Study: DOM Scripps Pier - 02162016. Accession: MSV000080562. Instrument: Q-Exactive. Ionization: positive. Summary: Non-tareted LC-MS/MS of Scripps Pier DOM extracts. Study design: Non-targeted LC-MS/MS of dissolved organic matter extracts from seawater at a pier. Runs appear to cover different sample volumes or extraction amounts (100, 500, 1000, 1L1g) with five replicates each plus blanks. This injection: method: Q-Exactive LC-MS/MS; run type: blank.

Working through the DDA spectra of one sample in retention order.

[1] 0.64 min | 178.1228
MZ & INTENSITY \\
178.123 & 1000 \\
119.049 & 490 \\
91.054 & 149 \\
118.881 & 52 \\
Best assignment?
Composition C11H16NO+; not identified further.
Structure candidates for C11H16NO [M]+, most likely first: [(E)-2-(4-hydroxyphenyl)ethenyl]-trimethylazanium, C[N+](C)(C)C=Cc1ccc(O)cc1: 12%; trimethyl(phenacyl)azanium, C[N+](C)(C)CC(=O)c1ccccc1: 10%; trimethyl-(4-methylbenzoyl)azanium, Cc1ccc(C(=O)[N+](C)(C)C)cc1: 6%; (2-formylphenyl)methyl-trimethylazanium, C[N+](C)(C)Cc1ccccc1C=O: 5%; something else: 67%
Fragment ions: 178.123: precursor; 119.049: C8H7O+ (loss of C3H9N); 91.054: C7H7+ (loss of C4H9NO)

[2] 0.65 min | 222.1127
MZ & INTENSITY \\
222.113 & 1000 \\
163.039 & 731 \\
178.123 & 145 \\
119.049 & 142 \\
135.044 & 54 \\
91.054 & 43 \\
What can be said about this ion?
Composition C12H16NO3+; not identified further.
Fragment ions: 222.113: precursor; 178.123: C11H16NO+ (loss of CO2); 163.039: C9H7O3+ (loss of C3H9N); 135.044: C8H7O2+ (loss of C4H9NO); 119.049: C8H7O+ (loss of C4H9NO2); 91.054: C7H7+ (loss of C5H9NO3)

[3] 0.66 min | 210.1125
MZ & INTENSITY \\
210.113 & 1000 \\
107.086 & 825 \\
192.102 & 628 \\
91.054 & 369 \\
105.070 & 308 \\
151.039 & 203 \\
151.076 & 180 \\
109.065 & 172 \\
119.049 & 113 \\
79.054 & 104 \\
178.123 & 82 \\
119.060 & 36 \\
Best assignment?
Composition C11H16NO3+; not identified further.
Fragment ions: 210.113: precursor; 192.102: C11H14NO2+ (loss of H2O); 151.076: C9H11O2+ (loss of C2H5NO); 151.039: C8H7O3+ (loss of C3H9N); 119.049: C8H7O+ (loss of C3H9NO2); 109.065: C7H9O+ (loss of C4H7NO2); 107.086: C8H11+ (loss of C3H5NO3); 105.070: C8H9+ (loss of C3H7NO3); 91.054: C7H7+ (loss of C4H9NO3); 79.054: C6H7+ (loss of C5H9NO3)

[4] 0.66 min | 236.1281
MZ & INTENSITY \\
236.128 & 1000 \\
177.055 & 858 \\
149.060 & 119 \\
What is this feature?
Composition C13H18NO3+; not identified further.
Fragment ions: 236.128: precursor; 177.055: C10H9O3+ (loss of C3H9N); 149.060: C9H9O2+ (loss of C4H9NO)

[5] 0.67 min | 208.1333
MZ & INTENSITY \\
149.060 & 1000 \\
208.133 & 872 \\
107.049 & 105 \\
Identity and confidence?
Composition C12H18NO2+; not identified further.
Fragment ions: 208.133: precursor; 149.060: C9H9O2+ (loss of C3H9N); 107.049: C7H7O+ (loss of C5H11NO)
